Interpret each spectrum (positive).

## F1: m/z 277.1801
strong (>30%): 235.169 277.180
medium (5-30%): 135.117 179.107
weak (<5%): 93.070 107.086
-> Ion formula C17H25O3+; adduct and structure open. Confidence 1.00. Retention 4.2 min.
Fragment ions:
- 277.180: C17H25O3+ precursor
- 235.169: C15H23O2+
- 179.107: C11H15O2+
- 135.117: C10H15+
- 107.086: C8H11+
- 93.070: C7H9+

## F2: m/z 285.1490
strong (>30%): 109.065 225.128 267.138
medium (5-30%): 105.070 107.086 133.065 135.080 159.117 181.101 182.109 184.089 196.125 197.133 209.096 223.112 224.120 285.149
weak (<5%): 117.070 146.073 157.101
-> Ion formula C18H21O3+; adduct and structure open. Confidence 0.98. Retention 4.3 min.
Fragment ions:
- 285.149: C18H21O3+ precursor
- 267.138: C18H19O2+
- 225.128: C16H17O+
- 224.120: C16H16O+•
- 223.112: C16H15O+
- 209.096: C15H13O+
- 197.133: C15H17+
- 182.109: C14H14+•
- 181.101: C14H13+
- 159.117: C12H15+
- 157.101: C12H13+
- 135.080: C9H11O+
- 133.065: C9H9O+
- 117.070: C9H9+
- 109.065: C7H9O+
- 107.086: C8H11+
- 105.070: C8H9+

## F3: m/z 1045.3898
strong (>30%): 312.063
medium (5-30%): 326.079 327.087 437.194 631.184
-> Unknown. Retention 4.5 min.

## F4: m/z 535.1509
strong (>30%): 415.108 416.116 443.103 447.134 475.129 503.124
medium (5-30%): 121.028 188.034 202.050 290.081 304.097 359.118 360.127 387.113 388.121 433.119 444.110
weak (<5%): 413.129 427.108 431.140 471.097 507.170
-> Likely formula C31H22N2O7 ([M+H]+, ion C31H23N2O7+). Class: Cinnamic acids and derivatives. Confidence 0.99. Retention 4.5 min.
Fragment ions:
- 503.124: C30H19N2O6+
- 475.129: C29H19N2O5+
- 471.097: C29H15N2O5+
- 447.134: C28H19N2O4+
- 444.110: C28H16N2O4+•
- 443.103: C28H15N2O4+
- 433.119: C27H17N2O4+
- 431.140: C28H19N2O3+
- 427.108: C28H15N2O3+
- 416.116: C27H16N2O3+•
- 415.108: C27H15N2O3+
- 413.129: C28H17N2O2+
- 388.121: C26H16N2O2+•
- 387.113: C26H15N2O2+
- 359.118: C25H15N2O+
- 304.097: C19H14NO3+
- 290.081: C18H12NO3+
- 202.050: C11H8NO3+
- 188.034: C10H6NO3+
- 121.028: C7H5O2+

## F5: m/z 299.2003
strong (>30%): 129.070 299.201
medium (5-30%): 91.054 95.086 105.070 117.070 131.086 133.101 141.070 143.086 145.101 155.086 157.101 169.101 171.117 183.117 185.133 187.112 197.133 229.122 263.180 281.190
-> Ion formula C20H27O2+; adduct and structure open. Confidence 1.00. Retention 4.4 min.
Fragment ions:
- 299.201: C20H27O2+ precursor
- 281.190: C20H25O+
- 263.180: C20H23+
- 229.122: C15H17O2+
- 197.133: C15H17+
- 187.112: C13H15O+
- 185.133: C14H17+
- 183.117: C14H15+
- 171.117: C13H15+
- 169.101: C13H13+
- 157.101: C12H13+
- 155.086: C12H11+
- 145.101: C11H13+
- 143.086: C11H11+
- 141.070: C11H9+
- 133.101: C10H13+
- 131.086: C10H11+
- 129.070: C10H9+
- 117.070: C9H9+
- 105.070: C8H9+
- 95.086: C7H11+
- 91.054: C7H7+

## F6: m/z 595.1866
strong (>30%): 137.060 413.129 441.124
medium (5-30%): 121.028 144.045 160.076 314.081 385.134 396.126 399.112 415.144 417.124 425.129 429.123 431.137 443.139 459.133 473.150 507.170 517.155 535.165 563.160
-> Likely formula C37H26N2O6 ([M+H]+, ion C37H27N2O6+). Class: Indoles and derivatives. Confidence 0.92. Retention 4.2 min.
Fragment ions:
- 563.160: C36H23N2O5+
- 535.165: C35H23N2O4+
- 517.155: C35H21N2O3+
- 507.170: C34H23N2O3+
- 473.150: C30H21N2O4+
- 459.133: C29H19N2O4+
- 443.139: C29H19N2O3+
- 441.124: C29H17N2O3+
- 429.123: C28H17N2O3+
- 425.129: C29H17N2O2+
- 417.124: C27H17N2O3+
- 415.144: C28H19N2O2+
- 413.129: C28H17N2O2+
- 399.112: C27H15N2O2+
- 385.134: C27H17N2O+
- 314.081: C20H12NO3+
- 160.076: C10H10NO+
- 144.045: C9H6NO+
- 137.060: C8H9O2+
- 121.028: C7H5O2+

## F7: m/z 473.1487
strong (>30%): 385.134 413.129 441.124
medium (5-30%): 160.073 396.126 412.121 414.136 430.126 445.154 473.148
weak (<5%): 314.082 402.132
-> Unassigned. Retention 4.5 min.

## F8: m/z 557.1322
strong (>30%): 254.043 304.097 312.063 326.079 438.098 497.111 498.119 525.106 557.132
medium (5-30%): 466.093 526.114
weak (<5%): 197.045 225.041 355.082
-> Likely formula C31H22N2O7 ([M+Na]+, ion C31H22N2NaO7+). Class: Cinnamic acids and derivatives. Another ion of the same compound would help confirm this. Confidence 0.92. Retention 4.5 min.
Fragment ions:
- 557.132: C31H22N2NaO7+ precursor
- 525.106: C30H18N2NaO6+
- 498.119: C29H19N2NaO5+•
- 497.111: C29H18N2NaO5+
- 466.093: C27H16NO7+
- 438.098: C26H16NO6+
- 355.082: C19H15O7+
- 326.079: C19H13NNaO3+
- 312.063: C18H11NNaO3+
- 304.097: C19H14NO3+
- 254.043: C12H9NNaO4+
- 197.045: C9H9O5+

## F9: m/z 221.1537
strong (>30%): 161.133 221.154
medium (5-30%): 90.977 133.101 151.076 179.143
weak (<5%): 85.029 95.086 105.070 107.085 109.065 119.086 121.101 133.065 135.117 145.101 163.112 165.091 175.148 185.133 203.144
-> Ion formula C14H21O2+; adduct and structure open. Confidence 1.00. Retention 4.4 min.
Fragment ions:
- 221.154: C14H21O2+ precursor
- 203.144: C14H19O+
- 185.133: C14H17+
- 179.143: C12H19O+
- 175.148: C13H19+
- 165.091: C10H13O2+
- 163.112: C11H15O+
- 161.133: C12H17+
- 151.076: C9H11O2+
- 145.101: C11H13+
- 135.117: C10H15+
- 133.101: C10H13+
- 133.065: C9H9O+
- 121.101: C9H13+
- 119.086: C9H11+
- 109.065: C7H9O+
- 107.085: C8H11+
- 105.070: C8H9+
- 95.086: C7H11+
- 85.029: C4H5O2+

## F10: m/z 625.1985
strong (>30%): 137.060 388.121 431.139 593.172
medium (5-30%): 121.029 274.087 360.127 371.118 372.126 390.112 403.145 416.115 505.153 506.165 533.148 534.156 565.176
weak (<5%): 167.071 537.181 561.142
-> Likely formula C38H28N2O7 ([M+H]+, ion C38H29N2O7+). Confidence 0.93. Retention 4.4 min.
Ranked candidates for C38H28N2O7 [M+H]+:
- COC(c1ccc(O)cc1)C1(OC)C(=O)C(=C2C(=O)C(=Cc3ccc(O)cc3O)c3[nH]c4ccccc4c32)c2c1[nH]c1ccccc21 (in silico): 11%
- COC(c1ccc(O)cc1)C1(OC)C(=O)C(=C2C(=O)C(=Cc3ccc(O)c(O)c3)c3[nH]c4ccccc4c32)c2c1[nH]c1ccccc21 (in silico): 3%
- something else: 86%
Fragment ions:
- 593.172: C37H25N2O6+
- 565.176: C36H25N2O5+
- 537.181: C35H25N2O4+
- 534.156: C32H24NO7+
- 533.148: C32H23NO7+•
- 431.139: C28H19N2O3+
- 403.145: C27H19N2O2+
- 390.112: C26H16NO3+
- 388.121: C26H16N2O2+•
- 371.118: C26H15N2O+
- 274.087: C18H12NO2+
- 167.071: C9H11O3+
- 137.060: C8H9O2+
- 121.029: C7H5O2+

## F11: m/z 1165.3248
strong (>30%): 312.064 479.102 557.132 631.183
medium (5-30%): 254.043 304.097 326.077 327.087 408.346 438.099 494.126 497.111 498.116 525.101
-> No annotation. Retention 4.5 min.

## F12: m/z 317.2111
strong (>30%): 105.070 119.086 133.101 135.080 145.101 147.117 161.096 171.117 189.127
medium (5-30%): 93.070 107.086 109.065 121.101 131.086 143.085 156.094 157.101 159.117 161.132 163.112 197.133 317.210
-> Likely formula C20H28O3 ([M+H]+, ion C20H29O3+). Confidence 0.80. Retention 4.2 min.
Fragment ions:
- 317.210: C20H29O3+ precursor
- 197.133: C15H17+
- 189.127: C13H17O+
- 171.117: C13H15+
- 163.112: C11H15O+
- 161.132: C12H17+
- 161.096: C11H13O+
- 159.117: C12H15+
- 157.101: C12H13+
- 156.094: C12H12+•
- 147.117: C11H15+
- 145.101: C11H13+
- 143.085: C11H11+
- 135.080: C9H11O+
- 133.101: C10H13+
- 131.086: C10H11+
- 121.101: C9H13+
- 119.086: C9H11+
- 109.065: C7H9O+
- 107.086: C8H11+
- 105.070: C8H9+
- 93.070: C7H9+

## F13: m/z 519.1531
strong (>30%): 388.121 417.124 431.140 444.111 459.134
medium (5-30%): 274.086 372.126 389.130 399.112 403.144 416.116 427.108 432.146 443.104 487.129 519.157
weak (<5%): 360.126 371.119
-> No confident match or formula. Retention 4.4 min.

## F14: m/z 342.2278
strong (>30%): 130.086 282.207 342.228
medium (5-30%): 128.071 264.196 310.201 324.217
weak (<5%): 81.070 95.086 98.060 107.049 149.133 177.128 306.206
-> Ion formula C18H32NO5+; adduct and structure open. Class: Carboxylic acids and derivatives. Confidence 0.99. Retention 4.5 min.
Fragment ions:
- 342.228: C18H32NO5+ precursor
- 324.217: C18H30NO4+
- 310.201: C17H28NO4+
- 306.206: C18H28NO3+
- 282.207: C16H28NO3+
- 264.196: C16H26NO2+
- 177.128: C12H17O+
- 149.133: C11H17+
- 130.086: C6H12NO2+
- 128.071: C6H10NO2+
- 107.049: C7H7O+
- 98.060: C5H8NO+
- 95.086: C7H11+
- 81.070: C6H9+

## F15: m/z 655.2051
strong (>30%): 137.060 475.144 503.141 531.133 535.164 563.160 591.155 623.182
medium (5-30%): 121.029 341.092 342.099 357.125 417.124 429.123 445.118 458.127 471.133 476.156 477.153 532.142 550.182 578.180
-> Likely formula C39H30N2O8 ([M+H]+, ion C39H31N2O8+). Confidence 0.96. Retention 4.5 min.
Fragment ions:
- 623.182: C38H27N2O7+
- 591.155: C37H23N2O6+
- 578.180: C34H28NO8+
- 563.160: C36H23N2O5+
- 535.164: C35H23N2O4+
- 532.142: C35H20N2O4+•
- 531.133: C32H21NO7+•
- 503.141: C34H19N2O3+
- 477.153: C37H19N+•
- 476.156: C38H20+•
- 475.144: C33H19N2O2+
- 471.133: C30H19N2O4+
- 458.127: C29H18N2O4+•
- 445.118: C28H17N2O4+
- 429.123: C28H17N2O3+
- 417.124: C27H17N2O3+
- 342.099: C21H14N2O3+•
- 341.092: C21H13N2O3+
- 137.060: C8H9O2+
- 121.029: C7H5O2+

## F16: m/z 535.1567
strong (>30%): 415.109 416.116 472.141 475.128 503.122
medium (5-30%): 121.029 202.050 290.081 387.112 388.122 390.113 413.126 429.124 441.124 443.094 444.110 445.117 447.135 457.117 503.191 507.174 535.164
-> No annotation. Retention 4.6 min.

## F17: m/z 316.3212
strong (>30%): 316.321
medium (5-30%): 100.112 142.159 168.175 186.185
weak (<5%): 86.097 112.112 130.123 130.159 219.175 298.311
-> Likely formula C19H41NO2 ([M+H]+, ion C19H42NO2+). Confidence 0.99. Retention 4.5 min.
Ranked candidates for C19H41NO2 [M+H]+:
- 1-(dibutylamino)-3-octoxypropan-2-ol, CCCCCCCCOCC(O)CN(CCCC)CCCC: 41%
- something else: 59%
Fragment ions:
- 316.321: C19H42NO2+ precursor
- 298.311: C19H40NO+
- 186.185: C11H24NO+
- 168.175: C11H22N+
- 142.159: C9H20N+
- 130.159: C8H20N+
- 130.123: C7H16NO+
- 112.112: C7H14N+
- 100.112: C6H14N+
- 86.097: C5H12N+

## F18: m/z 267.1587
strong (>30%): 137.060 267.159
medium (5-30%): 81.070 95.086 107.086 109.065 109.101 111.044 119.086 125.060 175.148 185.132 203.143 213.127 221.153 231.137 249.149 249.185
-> Ion formula C15H23O4+; adduct and structure open. Confidence 1.00. Retention 4.2 min.
Fragment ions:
- 267.159: C15H23O4+ precursor
- 249.149: C15H21O3+
- 231.137: C15H19O2+
- 221.153: C14H21O2+
- 213.127: C15H17O+
- 203.143: C14H19O+
- 185.132: C14H17+
- 175.148: C13H19+
- 137.060: C8H9O2+
- 125.060: C7H9O2+
- 119.086: C9H11+
- 111.044: C6H7O2+
- 109.101: C8H13+
- 109.065: C7H9O+
- 107.086: C8H11+
- 95.086: C7H11+
- 81.070: C6H9+

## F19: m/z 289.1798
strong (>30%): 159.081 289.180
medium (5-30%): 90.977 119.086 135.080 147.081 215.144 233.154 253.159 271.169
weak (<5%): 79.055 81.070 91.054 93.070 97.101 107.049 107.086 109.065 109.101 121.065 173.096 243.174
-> Ion formula C18H25O3+; adduct and structure open. Confidence 1.00. Retention 4.2 min.
Fragment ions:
- 289.180: C18H25O3+ precursor
- 271.169: C18H23O2+
- 253.159: C18H21O+
- 243.174: C17H23O+
- 233.154: C15H21O2+
- 215.144: C15H19O+
- 173.096: C12H13O+
- 159.081: C11H11O+
- 147.081: C10H11O+
- 135.080: C9H11O+
- 121.065: C8H9O+
- 119.086: C9H11+
- 109.101: C8H13+
- 109.065: C7H9O+
- 107.086: C8H11+
- 107.049: C7H7O+
- 97.101: C7H13+
- 93.070: C7H9+
- 91.054: C7H7+
- 81.070: C6H9+
- 79.055: C6H7+

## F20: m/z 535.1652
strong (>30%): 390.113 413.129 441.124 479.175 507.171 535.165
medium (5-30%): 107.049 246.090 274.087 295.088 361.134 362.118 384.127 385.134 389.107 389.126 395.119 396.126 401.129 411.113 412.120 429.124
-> Likely formula C35H22N2O4 ([M+H]+, ion C35H23N2O4+). Confidence 0.94. Retention 4.4 min.
Ranked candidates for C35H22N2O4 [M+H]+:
- O=C1C(=Cc2ccc(O)cc2)c2[nH]c3ccccc3c2C1=C1C(=O)C(c2ccc(O)cc2)c2[nH]c3ccccc3c21 (in silico): 14%
- something else: 86%
Fragment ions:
- 535.165: C35H23N2O4+ precursor
- 507.171: C34H23N2O3+
- 479.175: C33H23N2O2+
- 441.124: C29H17N2O3+
- 429.124: C28H17N2O3+
- 413.129: C28H17N2O2+
- 412.120: C28H16N2O2+•
- 411.113: C28H15N2O2+
- 401.129: C27H17N2O2+
- 396.126: C28H16N2O+•
- 395.119: C28H15N2O+
- 390.113: C26H16NO3+
- 385.134: C27H17N2O+
- 362.118: C25H16NO2+
- 361.134: C25H17N2O+
- 295.088: C20H11N2O+
- 274.087: C18H12NO2+
- 107.049: C7H7O+

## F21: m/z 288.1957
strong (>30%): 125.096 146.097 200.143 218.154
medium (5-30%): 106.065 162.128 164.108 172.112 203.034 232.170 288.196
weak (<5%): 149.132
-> Ion formula C18H26NO2+; adduct and structure open. Confidence 0.99. Retention 4.5 min.
Fragment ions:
- 288.196: C18H26NO2+ precursor
- 232.170: C15H22NO+
- 218.154: C14H20NO+
- 200.143: C14H18N+
- 172.112: C12H14N+
- 164.108: C10H14NO+
- 162.128: C11H16N+
- 149.132: C11H17+
- 146.097: C10H12N+
- 125.096: C8H13O+
- 106.065: C7H8N+

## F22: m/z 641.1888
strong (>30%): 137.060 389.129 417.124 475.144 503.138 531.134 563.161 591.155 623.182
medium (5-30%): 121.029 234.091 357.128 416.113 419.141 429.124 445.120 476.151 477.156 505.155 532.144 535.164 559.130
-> Formula C29H27F3N8O4S ([M+H]+), rings plus double bonds: 19. No structure assigned. Retention 4.5 min.
Fragment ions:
- 623.182: C29H26F3N8O3S+
- 591.155: C28H22F3N8O2S+
- 563.161: C26H24FN8O4S+
- 121.029: C7H5O2+

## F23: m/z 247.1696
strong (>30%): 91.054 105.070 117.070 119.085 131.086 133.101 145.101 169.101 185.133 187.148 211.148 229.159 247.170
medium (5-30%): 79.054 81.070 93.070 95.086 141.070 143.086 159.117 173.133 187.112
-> Ion formula C16H23O2+; adduct and structure open. Confidence 1.00. Retention 4.3 min.
Fragment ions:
- 247.170: C16H23O2+ precursor
- 229.159: C16H21O+
- 211.148: C16H19+
- 187.148: C14H19+
- 187.112: C13H15O+
- 185.133: C14H17+
- 173.133: C13H17+
- 169.101: C13H13+
- 159.117: C12H15+
- 145.101: C11H13+
- 143.086: C11H11+
- 133.101: C10H13+
- 131.086: C10H11+
- 119.085: C9H11+
- 117.070: C9H9+
- 105.070: C8H9+
- 95.086: C7H11+
- 93.070: C7H9+
- 91.054: C7H7+
- 81.070: C6H9+
- 79.054: C6H7+

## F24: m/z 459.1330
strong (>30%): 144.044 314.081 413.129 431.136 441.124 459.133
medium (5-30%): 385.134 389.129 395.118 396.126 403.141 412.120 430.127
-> The ion is best explained as C19H17F2N8O4+. Retention 4.2 min.
Fragment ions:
- 459.133: C19H17F2N8O4+ precursor
- 441.124: C19H15F2N8O3+
- 413.129: C18H15F2N8O2+
- 395.118: C18H13F2N8O+
- 389.129: C16H15F2N8O2+
- 385.134: C17H15F2N8O+
- 314.081: C10H10F2N7O3+
- 144.044: C9H6NO+

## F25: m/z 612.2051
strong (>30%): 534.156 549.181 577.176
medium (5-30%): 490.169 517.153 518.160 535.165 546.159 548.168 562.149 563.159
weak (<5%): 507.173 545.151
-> Not annotated. Retention 4.4 min.

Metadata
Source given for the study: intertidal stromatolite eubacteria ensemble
Mass spectrometer: Q Exactive
Preparation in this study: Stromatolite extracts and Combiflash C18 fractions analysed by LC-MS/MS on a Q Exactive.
Setting: intertidal pool
Project: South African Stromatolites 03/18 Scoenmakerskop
